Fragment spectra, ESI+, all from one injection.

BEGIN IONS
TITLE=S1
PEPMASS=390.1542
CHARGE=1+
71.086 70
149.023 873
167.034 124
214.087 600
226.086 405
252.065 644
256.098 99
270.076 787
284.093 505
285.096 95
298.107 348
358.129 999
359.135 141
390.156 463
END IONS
Ion formula probably C20H24NO7+. (p = 0.84). Retention 171 s.
Peaks:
- 390.156: C20H24NO7+ precursor
- 358.129: C19H20NO6+
- 298.107: C17H16NO4+
- 284.093: C16H14NO4+
- 270.076: C15H12NO4+
- 256.098: C15H14NO3+
- 226.086: C14H12NO2+
- 214.087: C13H12NO2+
- 167.034: C8H7O4+
- 149.023: C8H5O3+
- 71.086: C5H11+

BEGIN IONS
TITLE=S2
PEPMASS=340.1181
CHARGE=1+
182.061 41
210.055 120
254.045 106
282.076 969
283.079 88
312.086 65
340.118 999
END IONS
Ion formula probably C19H18NO5+. (p = 0.73). Retention 173 s.
Peaks:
- 340.118: C19H18NO5+ precursor
- 312.086: C17H14NO5+
- 282.076: C16H12NO4+
- 254.045: C14H8NO4+
- 210.055: C13H8NO2+
- 182.061: C12H8NO+

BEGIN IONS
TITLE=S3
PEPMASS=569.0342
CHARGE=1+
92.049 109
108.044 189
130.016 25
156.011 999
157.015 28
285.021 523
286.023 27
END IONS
Composition C20H19Cl2N8O4S2+; not identified further. Likely class: Benzene and substituted derivatives. (p = 1.00). Retention 169 s.
Peaks:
- 108.044: C6H6NO+
- 92.049: C6H6N+

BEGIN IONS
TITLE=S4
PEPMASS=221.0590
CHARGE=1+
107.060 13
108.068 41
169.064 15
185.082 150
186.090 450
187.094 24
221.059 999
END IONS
Ion C10H10ClN4+, likely [M+H]+ of C10H9ClN4; structure open. (p = 0.98). Retention 168 s.
Peaks:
- 221.059: C10H10ClN4+ precursor
- 186.090: C10H10N4+•
- 185.082: C10H9N4+
Ranked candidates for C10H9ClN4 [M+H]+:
- 4-N-(6-chloropyridazin-3-yl)benzene-1,4-diamine, Nc1ccc(Nc2ccc(Cl)nn2)cc1 (26%)
- 4-N-(5-chloropyrimidin-2-yl)benzene-1,4-diamine, Nc1ccc(Nc2ncc(Cl)cn2)cc1 (4%)
- Nc1ccc(Nc2nccc(Cl)n2)cc1 (in silico) (3%)
- none of these (67%)

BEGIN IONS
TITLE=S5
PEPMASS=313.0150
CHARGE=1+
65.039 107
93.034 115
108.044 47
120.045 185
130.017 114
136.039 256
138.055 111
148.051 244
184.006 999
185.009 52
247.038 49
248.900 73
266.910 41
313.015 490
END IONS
Ion C11H10ClN4O3S+, likely [M+H]+ of C11H9ClN4O3S; structure open. Likely class: Benzene and substituted derivatives. (p = 1.00). Retention 173 s.
Peaks:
- 313.015: C11H10ClN4O3S+ precursor
- 247.038: C11H8ClN4O+
- 184.006: C7H6NO3S+
- 148.051: C7H6N3O+
- 138.055: C7H8NO2+
- 136.039: C7H6NO2+
- 130.017: C4H5ClN3+
- 120.045: C7H6NO+
- 108.044: C6H6NO+
- 93.034: C6H5O+
- 65.039: C5H5+
Ranked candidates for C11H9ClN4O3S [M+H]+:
- N-[4-[(6-chloropyridazin-3-yl)sulfamoyl]phenyl]formamide, O=CNc1ccc(S(=O)(=O)Nc2ccc(Cl)nn2)cc1 (in silico) (23%)
- none of these (77%)
